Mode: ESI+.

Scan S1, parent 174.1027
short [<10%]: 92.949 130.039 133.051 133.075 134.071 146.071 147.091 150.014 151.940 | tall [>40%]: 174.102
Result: The ion is C10H12N3+. RT 7.2 min.
Peaks: m/z 130.039 C7H4N3+ loss of C3H8; m/z 133.075 C8H9N2+ loss of C2H3N; m/z 134.071 C7H8N3+ loss of C3H4; m/z 146.071 C8H8N3+ loss of C2H4; m/z 147.091 C9H11N2+ loss of HCN; m/z 174.102 C10H12N3+ precursor

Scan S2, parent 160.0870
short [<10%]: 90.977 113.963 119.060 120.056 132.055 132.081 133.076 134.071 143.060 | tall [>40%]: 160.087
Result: The ion is C9H10N3+. RT 7.2 min.
Peaks: m/z 119.060 C7H7N2+ loss of C2H3N; m/z 120.056 C6H6N3+ loss of C3H4; m/z 132.055 C7H6N3+ loss of C2H4; m/z 133.076 C8H9N2+ loss of HCN; m/z 134.071 C7H8N3+ loss of C2H2; m/z 143.060 C9H7N2+ loss of NH3; m/z 160.087 C9H10N3+ precursor

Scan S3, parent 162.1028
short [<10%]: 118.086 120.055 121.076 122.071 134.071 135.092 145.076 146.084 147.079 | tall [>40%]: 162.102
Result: The ion is C9H12N3+. RT 6.9 min.
Peaks: m/z 120.055 C6H6N3+ loss of C3H6; m/z 121.076 C7H9N2+ loss of C2H3N; m/z 122.071 C6H8N3+ loss of C3H4; m/z 134.071 C7H8N3+ loss of C2H4; m/z 135.092 C8H11N2+ loss of HCN; m/z 145.076 C9H9N2+ loss of NH3; m/z 146.084 C9H10N2+•; m/z 147.079 C8H9N3+•; m/z 162.102 C9H12N3+ precursor

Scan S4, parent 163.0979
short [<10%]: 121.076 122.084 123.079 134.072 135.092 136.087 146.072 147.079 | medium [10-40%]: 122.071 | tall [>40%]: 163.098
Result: The ion is C8H11N4+. RT 7.5 min.
Peaks: m/z 121.076 C7H9N2+ loss of CH2N2; m/z 122.071 C6H8N3+ loss of C2H3N; m/z 122.084 C7H10N2+•; m/z 123.079 C6H9N3+•; m/z 134.072 C7H8N3+ loss of CH3N; m/z 136.087 C7H10N3+ loss of HCN; m/z 146.072 C8H8N3+ loss of NH3; m/z 147.079 C8H9N3+•; m/z 163.098 C8H11N4+ precursor

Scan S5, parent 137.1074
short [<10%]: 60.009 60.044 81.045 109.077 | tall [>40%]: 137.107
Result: C8H13N2+; most likely C8H12N2 as [M+H]+. No structure assigned. RT 8.2 min.
Possible structures (probability): 35% 2-ethyl-3,5-dimethylpyrazine, CCc1ncc(C)nc1C as [M+H]+; 4% 1-ethyl-6,7-dihydro-5H-pyrrolo[1,2-a]imidazol-4-ium, CCn1cc[n+]2c1CCC2 as [M]+; 61% none of these
Peaks: m/z 81.045 C4H5N2+ loss of C4H8; m/z 109.077 C6H9N2+ loss of C2H4; m/z 137.107 C8H13N2+ precursor

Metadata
Sample: blank or medium control
